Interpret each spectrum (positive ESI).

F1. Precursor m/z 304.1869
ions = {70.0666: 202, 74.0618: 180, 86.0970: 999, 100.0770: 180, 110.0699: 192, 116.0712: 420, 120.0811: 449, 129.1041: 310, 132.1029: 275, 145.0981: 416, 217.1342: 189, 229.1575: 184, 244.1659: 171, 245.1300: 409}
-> Ion C13H26N3O5+, likely [M+H]+ of C13H25N3O5; structure open. (p = 0.95). Elutes at 1.0 min.
Assigned peaks: 145.0981 C6H13N2O2+; 132.1029 C6H14NO2+; 120.0811 C8H10N+; 116.0712 C5H10NO2+; 100.0770 C5H10NO+; 86.0970 C5H12N+

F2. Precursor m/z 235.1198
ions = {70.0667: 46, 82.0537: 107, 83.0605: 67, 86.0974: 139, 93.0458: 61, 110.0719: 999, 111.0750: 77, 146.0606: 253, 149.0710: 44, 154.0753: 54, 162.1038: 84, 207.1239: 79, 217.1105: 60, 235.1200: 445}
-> Composition C11H15N4O2+; not identified further. Class: Carboxylic acids and derivatives. (p = 1.00). Elutes at 0.3 min.
Assigned peaks: 235.1200 C11H15N4O2+ precursor; 217.1105 C11H13N4O+ (H2O lost); 162.1038 C9H12N3+ (C2H3NO2 lost); 149.0710 C8H9N2O+ (C3H6N2O lost); 146.0606 C9H8NO+ (C2H7N3O lost); 110.0719 C5H8N3+; 93.0458 C5H5N2+; 86.0974 C5H12N+; 83.0605 C4H7N2+

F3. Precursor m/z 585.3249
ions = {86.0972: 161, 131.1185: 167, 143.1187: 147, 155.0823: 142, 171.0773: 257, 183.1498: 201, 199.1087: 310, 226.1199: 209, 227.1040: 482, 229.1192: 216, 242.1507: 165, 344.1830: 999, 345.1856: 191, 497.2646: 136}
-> Ion C26H45N6O9+, likely [M+H]+ of C26H44N6O9; structure open. (p = 0.92). Elutes at 2.6 min.
Assigned peaks: 497.2646 C23H37N4O8+ (C3H8N2O lost); 344.1830 C15H26N3O6+; 242.1507 C11H20N3O3+; 229.1192 C10H17N2O4+; 227.1040 C10H15N2O4+; 226.1199 C10H16N3O3+; 199.1087 C9H15N2O3+; 183.1498 C10H19N2O+; 171.0773 C7H11N2O3+; 155.0823 C7H11N2O2+; 143.1187 C7H15N2O+; 131.1185 C6H15N2O+; 86.0972 C5H12N+

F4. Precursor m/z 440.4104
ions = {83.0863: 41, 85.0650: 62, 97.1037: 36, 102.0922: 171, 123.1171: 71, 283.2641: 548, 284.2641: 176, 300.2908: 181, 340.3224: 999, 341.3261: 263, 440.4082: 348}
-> Ion C27H54NO3+, likely [M+H]+ of C27H53NO3; structure open. (p = 0.94). Elutes at 5.6 min.
Candidates for C27H53NO3 [M+H]+, with the chance of each: CCCCCCCCCCCCCCCC(=O)OCCN1C(C)(C)CC(O)CC1(C)C (in silico) 20%; none of these 80%
Assigned peaks: 440.4082 C27H54NO3+ precursor; 340.3224 C21H42NO2+; 300.2908 C18H38NO2+; 283.2641 C18H35O2+; 123.1171 C9H15+; 102.0922 C5H12NO+; 85.0650 C5H9O+; 83.0863 C6H11+

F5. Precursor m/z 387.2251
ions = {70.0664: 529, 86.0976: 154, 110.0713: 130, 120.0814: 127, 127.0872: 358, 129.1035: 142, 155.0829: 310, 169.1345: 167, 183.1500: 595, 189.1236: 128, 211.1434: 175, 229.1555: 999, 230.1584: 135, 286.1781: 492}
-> Ion C17H31N4O6+, likely [M+H]+ of C17H30N4O6; structure open. Class: Polypeptides. (p = 0.98). Elutes at 2.2 min.
Candidates for C17H30N4O6 [M+H]+, with the chance of each: CCC(C)C(NC(=O)C1CCCN1C(=O)CNC(=O)C(N)C(C)O)C(=O)O (in silico) 10%; CC(C)CC(NC(=O)C1CCCN1C(=O)CNC(=O)C(N)C(C)O)C(=O)O (in silico) 3%; none of these 87%
Assigned peaks: 286.1781 C13H24N3O4+; 229.1555 C11H21N2O3+; 189.1236 C8H17N2O3+; 183.1500 C10H19N2O+; 169.1345 C9H17N2O+; 155.0829 C7H11N2O2+; 129.1035 C6H13N2O+; 127.0872 C6H11N2O+; 120.0814 C8H10N+; 110.0713 C5H8N3+; 86.0976 C5H12N+; 70.0664 C4H8N+

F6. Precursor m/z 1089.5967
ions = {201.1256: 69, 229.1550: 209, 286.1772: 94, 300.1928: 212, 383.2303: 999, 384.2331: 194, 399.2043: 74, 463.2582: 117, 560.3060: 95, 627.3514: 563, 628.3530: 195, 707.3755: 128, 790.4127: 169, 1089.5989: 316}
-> Ion C55H81N10O13+, likely [M+H]+ of C55H80N10O13; structure open. (p = 0.91). Elutes at 3.5 min.
Candidates for C55H80N10O13 [M+H]+, with the chance of each: CCC(C)C(NC(=O)C1CCCN1C(=O)CNC(=O)C1CCCN1C(=O)C(Cc1ccccc1)NC(=O)C1CCCN1C(=O)C(Cc1ccc(O)cc1)NC(=O)C(NC(=O)C(CC(C)C)NC(=O)C(N)CO)C(C)C)C(=O)O 50%; none of these 50%
Assigned peaks: 1089.5989 C55H81N10O13+ precursor; 300.1928 C14H26N3O4+; 286.1772 C13H24N3O4+

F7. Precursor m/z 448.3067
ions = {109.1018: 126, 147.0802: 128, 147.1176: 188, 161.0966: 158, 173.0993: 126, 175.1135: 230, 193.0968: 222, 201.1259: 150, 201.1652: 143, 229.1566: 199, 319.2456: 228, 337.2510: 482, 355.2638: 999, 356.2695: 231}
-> Composition C26H42NO5+; not identified further. Class: Steroids and steroid derivatives. (p = 0.98). Elutes at 4.0 min.
Assigned peaks: 355.2638 C24H35O2+ (C2H7NO3 lost); 201.1652 C15H21+; 175.1135 C12H15O+; 161.0966 C11H13O+; 147.1176 C11H15+; 109.1018 C8H13+

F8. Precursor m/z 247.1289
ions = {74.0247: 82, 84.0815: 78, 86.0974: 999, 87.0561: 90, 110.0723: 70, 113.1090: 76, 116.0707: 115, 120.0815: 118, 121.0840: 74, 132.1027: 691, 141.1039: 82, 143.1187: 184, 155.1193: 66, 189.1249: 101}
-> [M+H]+ of C10H18N2O5. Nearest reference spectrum aspartylleucine, CC(C)CC(NC(=O)C(N)CC(=O)O)C(=O)O; the fit is partial, so an isomer is as likely. Compound class: Organic acids and derivatives / Carboxylic acids and derivatives. Elutes at 0.7 min.
Assigned peaks: 189.1249 C8H17N2O3+ (C2H2O2 lost); 155.1193 C8H15N2O+ (C2H4O4 lost); 143.1187 C7H15N2O+; 141.1039 C7H13N2O+; 132.1027 C6H14NO2+; 120.0815 C8H10N+; 116.0707 C5H10NO2+; 113.1090 C6H13N2+; 87.0561 C3H7N2O+; 86.0974 C5H12N+; 84.0815 C5H10N+

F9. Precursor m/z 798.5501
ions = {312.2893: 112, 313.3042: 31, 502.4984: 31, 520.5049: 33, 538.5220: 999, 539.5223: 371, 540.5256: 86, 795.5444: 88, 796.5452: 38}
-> Ion C40H81NO12P+, likely [M+H]+ of C40H80NO12P; structure open. Class: Sphingolipids. (p = 0.98). Elutes at 5.6 min.
Assigned peaks: 538.5220 C34H68NO3+

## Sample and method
Species: Akkermansia muciniphila
Acquired on: impact HD
Study design: Four human gut bacteria were grown anaerobically for 48 h in diluted BHI medium, some with a mix of reference chemical compounds added. Extracts were analysed by LC-MS/MS to find microbial biotransformation of the compounds. Uninoculated medium controls are included.
Strain: ATCC BAA-835
Setting: anaerobic
Treatment: reference chemical compound mix
Material: bacterial culture
Extract: methanol-water (1:1)
Time: 48 h
Medium: diluted BHI
Study: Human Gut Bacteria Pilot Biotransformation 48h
